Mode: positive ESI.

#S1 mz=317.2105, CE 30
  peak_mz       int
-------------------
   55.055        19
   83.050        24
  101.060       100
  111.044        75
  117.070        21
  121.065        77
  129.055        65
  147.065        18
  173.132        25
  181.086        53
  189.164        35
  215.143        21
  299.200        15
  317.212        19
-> Ion formula C20H29O3+; adduct and structure open. tR 10.7 min.
Candidates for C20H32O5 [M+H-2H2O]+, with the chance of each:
PGI2, CCCCCC(O)C=CC1C(O)CC2OC(=CCCCC(=O)O)CC21, p=30%
something else, p=70%

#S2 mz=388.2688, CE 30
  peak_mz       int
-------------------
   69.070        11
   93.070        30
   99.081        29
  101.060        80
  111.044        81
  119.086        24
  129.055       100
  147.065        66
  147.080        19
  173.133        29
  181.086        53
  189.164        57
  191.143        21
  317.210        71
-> Ion C20H38NO6+, likely [M+NH4]+ of C20H34O6; structure open. tR 10.7 min.
Candidates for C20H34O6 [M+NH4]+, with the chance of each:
6-keto-PGF1a, CCCCCC(O)C=CC1C(O)CC(O)C1CC(=O)CCCCC(=O)O, p=26%
something else, p=74%

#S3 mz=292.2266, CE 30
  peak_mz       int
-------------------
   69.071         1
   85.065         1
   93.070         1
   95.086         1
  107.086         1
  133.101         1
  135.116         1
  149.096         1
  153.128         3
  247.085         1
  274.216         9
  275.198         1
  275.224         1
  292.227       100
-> Ion formula C18H30NO2+; adduct and structure open. tR 10.7 min.

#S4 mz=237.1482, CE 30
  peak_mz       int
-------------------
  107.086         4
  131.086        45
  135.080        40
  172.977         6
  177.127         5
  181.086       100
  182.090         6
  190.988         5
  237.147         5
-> Ion formula C14H21O3+; adduct and structure open. tR 10.7 min.

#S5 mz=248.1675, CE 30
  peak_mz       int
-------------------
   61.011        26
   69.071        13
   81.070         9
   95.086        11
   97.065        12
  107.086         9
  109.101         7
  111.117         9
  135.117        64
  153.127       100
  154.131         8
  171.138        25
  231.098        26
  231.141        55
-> Ion formula C12H26NO2S+; adduct and structure open. tR 10.8 min.

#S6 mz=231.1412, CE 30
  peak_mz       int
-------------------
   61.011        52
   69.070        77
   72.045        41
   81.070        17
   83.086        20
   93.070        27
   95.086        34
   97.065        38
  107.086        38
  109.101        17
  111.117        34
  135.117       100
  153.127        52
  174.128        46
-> Ion formula C12H23O2S+; adduct and structure open. tR 10.8 min.

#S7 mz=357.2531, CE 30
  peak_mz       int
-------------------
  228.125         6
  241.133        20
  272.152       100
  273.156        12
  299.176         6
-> Ion formula C22H33N2O2+; adduct and structure open. tR 10.9 min.

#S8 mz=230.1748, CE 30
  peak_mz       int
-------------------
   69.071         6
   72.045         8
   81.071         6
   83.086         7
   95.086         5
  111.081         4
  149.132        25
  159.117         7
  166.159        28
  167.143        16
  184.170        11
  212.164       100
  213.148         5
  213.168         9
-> Ion C12H24NO3+, likely [M+H]+ of C12H23NO3; structure open. tR 10.9 min.
Candidates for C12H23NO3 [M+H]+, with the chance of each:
12-amino-12-oxododecanoic acid, NC(=O)CCCCCCCCCCC(=O)O (in silico), p=21%
something else, p=79%

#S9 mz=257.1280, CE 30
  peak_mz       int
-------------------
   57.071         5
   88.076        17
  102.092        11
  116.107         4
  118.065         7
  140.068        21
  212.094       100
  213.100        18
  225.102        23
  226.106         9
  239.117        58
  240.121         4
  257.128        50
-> Tentative composition C15H17N2O2+. tR 11.1 min.

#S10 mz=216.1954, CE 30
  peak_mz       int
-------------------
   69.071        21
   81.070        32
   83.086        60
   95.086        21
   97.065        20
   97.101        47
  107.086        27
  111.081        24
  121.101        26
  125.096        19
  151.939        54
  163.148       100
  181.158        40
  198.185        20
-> Ion formula C12H26NO2+; adduct and structure open. tR 11.2 min.
Candidates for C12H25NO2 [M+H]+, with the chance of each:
12-hydroxydodecanamide, NC(=O)CCCCCCCCCCCO, p=15%
3-hydroxydodecanamide, CCCCCCCCCC(O)CC(N)=O, p=7%
something else, p=78%

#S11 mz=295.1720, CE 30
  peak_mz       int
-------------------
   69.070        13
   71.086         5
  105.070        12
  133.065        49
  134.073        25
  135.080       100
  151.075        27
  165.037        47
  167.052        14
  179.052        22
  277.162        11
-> Tentative composition C17H27O2S+. tR 11.2 min.

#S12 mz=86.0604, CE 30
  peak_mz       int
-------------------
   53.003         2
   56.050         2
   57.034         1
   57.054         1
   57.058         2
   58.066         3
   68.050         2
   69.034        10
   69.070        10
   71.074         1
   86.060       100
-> Ion C4H8NO+, likely [M+H]+ of C4H7NO; structure open. tR 11.3 min.
Candidates, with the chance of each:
2-Pyrrolidinone, OC1=NCCC1 as [M+H]+, p=12%
gamma-Aminobutyric acid, NCCCC(=O)O as [M+H-H2O]+, p=4%
something else, p=84%

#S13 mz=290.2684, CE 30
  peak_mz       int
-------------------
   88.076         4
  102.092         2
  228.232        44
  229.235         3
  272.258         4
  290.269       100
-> Ion C16H36NO3+, likely [M+H]+ of C16H35NO3; structure open. tR 11.3 min.
Candidates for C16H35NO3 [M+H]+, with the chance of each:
N,N-bis(2-hydroxyethyl)dodecan-1-amine oxide, CCCCCCCCCCCC[N+]([O-])(CCO)CCO, p=23%
2-[decyl-[2-(2-hydroxyethoxy)ethyl]amino]ethanol, CCCCCCCCCCN(CCO)CCOCCO, p=21%
1-[bis(2-hydroxyethyl)amino]dodecan-2-ol, CCCCCCCCCCC(O)CN(CCO)CCO, p=5%
something else, p=51%

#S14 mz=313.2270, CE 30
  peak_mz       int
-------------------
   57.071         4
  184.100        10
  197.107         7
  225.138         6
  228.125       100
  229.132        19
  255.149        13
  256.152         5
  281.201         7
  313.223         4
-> Ion C20H29N2O+, likely [M+H]+ of C20H28N2O; structure open. tR 11.4 min.

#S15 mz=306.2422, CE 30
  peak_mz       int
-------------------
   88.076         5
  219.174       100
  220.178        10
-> Ion formula C19H32NO2+; adduct and structure open. tR 11.4 min.

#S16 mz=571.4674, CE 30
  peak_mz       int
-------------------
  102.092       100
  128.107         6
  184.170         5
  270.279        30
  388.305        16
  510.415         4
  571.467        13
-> Tentative composition C32H63N2O6+. tR 11.5 min.

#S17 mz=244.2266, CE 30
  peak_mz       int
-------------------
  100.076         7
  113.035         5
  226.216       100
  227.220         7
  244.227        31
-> Ion C14H30NO2+, likely [M+H]+ of C14H29NO2; structure open. tR 11.5 min.

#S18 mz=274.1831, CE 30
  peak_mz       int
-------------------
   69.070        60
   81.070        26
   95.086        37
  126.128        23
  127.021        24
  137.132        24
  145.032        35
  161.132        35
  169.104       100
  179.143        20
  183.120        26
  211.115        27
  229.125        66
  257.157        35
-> Ion formula C14H28NO2S+; adduct and structure open. tR 11.5 min.

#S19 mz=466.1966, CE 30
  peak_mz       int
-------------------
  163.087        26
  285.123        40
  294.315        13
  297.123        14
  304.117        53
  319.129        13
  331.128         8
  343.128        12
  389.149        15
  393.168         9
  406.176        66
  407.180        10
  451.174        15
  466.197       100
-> Ion C25H28N3O6+, likely [M+H]+ of C25H27N3O6; structure open. tR 11.5 min.
Candidates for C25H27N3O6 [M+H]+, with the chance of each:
Uroerythrin, C=CC1=C(C)C(=O)N=C1C=c1[nH]c(=Cc2[nH]c(O)c(C)c2CCC(=O)O)c(CCC(=O)O)c1C, p=29%
C=CC1=C(C)C(=Cc2[nH]c(C=C3NC(=O)C(C)=C3CCC(=O)O)c(CCC(=O)O)c2C)NC1=O, p=25%
something else, p=46%

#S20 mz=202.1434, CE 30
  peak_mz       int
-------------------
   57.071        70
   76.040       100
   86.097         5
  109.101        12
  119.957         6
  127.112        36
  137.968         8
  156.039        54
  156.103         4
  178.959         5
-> Ion C10H20NO3+, likely [M+H]+ of C10H19NO3; structure open. tR 11.6 min.

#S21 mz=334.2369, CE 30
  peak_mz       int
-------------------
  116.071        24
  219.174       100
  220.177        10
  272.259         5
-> Ion C20H32NO3+, likely [M+H]+ of C20H31NO3; structure open. Class: Carboxylic acids and derivatives. tR 11.6 min.
Candidates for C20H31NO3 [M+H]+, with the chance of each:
CC(C)(C)c1cc(CN2CCCC2C(=O)O)cc(C(C)(C)C)c1O (in silico), p=22%
something else, p=78%

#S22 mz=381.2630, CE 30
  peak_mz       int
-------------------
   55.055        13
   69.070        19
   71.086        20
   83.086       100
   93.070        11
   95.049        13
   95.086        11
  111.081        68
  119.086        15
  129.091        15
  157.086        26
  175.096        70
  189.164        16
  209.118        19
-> Ion formula C22H37O5+; adduct and structure open. tR 11.6 min.

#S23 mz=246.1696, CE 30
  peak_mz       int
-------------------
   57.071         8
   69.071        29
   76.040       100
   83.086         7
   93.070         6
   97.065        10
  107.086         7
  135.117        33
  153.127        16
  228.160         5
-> Ion formula C12H24NO4+; adduct and structure open. tR 11.6 min.

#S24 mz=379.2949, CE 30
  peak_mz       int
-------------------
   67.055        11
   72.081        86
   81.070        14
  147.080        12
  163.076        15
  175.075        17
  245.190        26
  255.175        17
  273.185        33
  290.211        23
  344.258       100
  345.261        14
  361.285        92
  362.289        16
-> Ion C22H39N2O3+, likely [M+H]+ of C22H38N2O3; structure open. tR 11.7 min.

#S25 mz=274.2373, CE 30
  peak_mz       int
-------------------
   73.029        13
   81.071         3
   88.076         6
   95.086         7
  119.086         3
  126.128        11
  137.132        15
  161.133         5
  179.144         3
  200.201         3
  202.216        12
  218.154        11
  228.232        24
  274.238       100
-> Ion formula C15H32NO3+; adduct and structure open. tR 11.7 min.

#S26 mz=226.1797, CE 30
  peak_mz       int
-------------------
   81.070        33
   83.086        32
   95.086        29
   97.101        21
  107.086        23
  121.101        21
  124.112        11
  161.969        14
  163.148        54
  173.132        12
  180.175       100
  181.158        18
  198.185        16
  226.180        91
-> Ion formula C13H24NO2+; adduct and structure open. tR 11.7 min.

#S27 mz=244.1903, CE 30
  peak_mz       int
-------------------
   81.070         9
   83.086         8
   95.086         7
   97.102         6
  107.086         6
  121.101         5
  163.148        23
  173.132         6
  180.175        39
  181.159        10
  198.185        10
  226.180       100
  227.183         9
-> Ion C13H26NO3+, likely [M+H]+ of C13H25NO3; structure open. tR 11.7 min.
Candidates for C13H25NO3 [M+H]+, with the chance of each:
13-amino-13-oxotridecanoic acid, NC(=O)CCCCCCCCCCCC(=O)O (in silico), p=21%
something else, p=79%

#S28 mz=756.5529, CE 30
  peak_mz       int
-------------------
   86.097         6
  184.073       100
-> Ion C42H79NO8P+, likely [M+H]+ of C42H78NO8P; structure open. tR 11.7 min.

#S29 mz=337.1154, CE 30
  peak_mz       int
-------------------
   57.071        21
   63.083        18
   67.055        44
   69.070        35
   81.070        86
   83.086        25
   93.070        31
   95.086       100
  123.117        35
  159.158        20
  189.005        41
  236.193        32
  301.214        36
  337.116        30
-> Ion C17H18N2NaO4+, likely [M+Na]+ of C17H18N2O4; structure open. This ion alone may not settle the call. tR 11.8 min.

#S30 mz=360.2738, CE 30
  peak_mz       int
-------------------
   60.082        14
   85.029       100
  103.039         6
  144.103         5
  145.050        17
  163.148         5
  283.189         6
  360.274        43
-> [M+H]+ of CAR 12:0;O, C19H37NO5 (rule-based lipid annotation). Only the carbons, unsaturation and extra oxygens of the chain are known. tR 11.8 min.

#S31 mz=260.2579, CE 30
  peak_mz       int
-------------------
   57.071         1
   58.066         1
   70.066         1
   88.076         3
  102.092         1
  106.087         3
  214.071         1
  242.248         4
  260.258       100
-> Ion formula C15H34NO2+; adduct and structure open. tR 11.8 min.

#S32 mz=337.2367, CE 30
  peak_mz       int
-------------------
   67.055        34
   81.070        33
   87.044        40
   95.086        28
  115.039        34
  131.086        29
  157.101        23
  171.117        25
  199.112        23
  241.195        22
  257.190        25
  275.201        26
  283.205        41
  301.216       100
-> Ion formula C20H33O4+; adduct and structure open. tR 11.8 min.
Candidates, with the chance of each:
dinoprost, CCCCCC(O)C=CC1C(O)CC(O)C1CC=CCCCC(=O)O as [M+H-H2O]+, p=30%
PGB1, CCCCCC(O)C=CC1=C(CCCCCCC(=O)O)C(=O)CC1 as [M+H]+, p=26%
Prostaglandin F2-alpha 1,11-lactone, CCCCCC(O)C=CC1C2CC(O)C1CC=CCCCC(=O)O2 as [M+H]+, p=4%
something else, p=40%

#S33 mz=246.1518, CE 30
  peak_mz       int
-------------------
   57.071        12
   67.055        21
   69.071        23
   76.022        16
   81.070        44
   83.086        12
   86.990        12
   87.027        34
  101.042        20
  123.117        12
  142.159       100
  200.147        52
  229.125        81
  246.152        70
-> Ion formula C12H24NO2S+; adduct and structure open. Class: Carboxylic acids and derivatives. tR 11.9 min.

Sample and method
Species: Mus musculus
MS platform: Thermo Q Exactive Orbitrap
Strain: C57BL/6
Method: positive mode
Time: day 21 after surgery
Treatment: unilateral ischemia-reperfusion (UIR)
Material: kidney
Run details: chromatography: Reversed phase; ACQUITY UPLC® HSS T3 column
Data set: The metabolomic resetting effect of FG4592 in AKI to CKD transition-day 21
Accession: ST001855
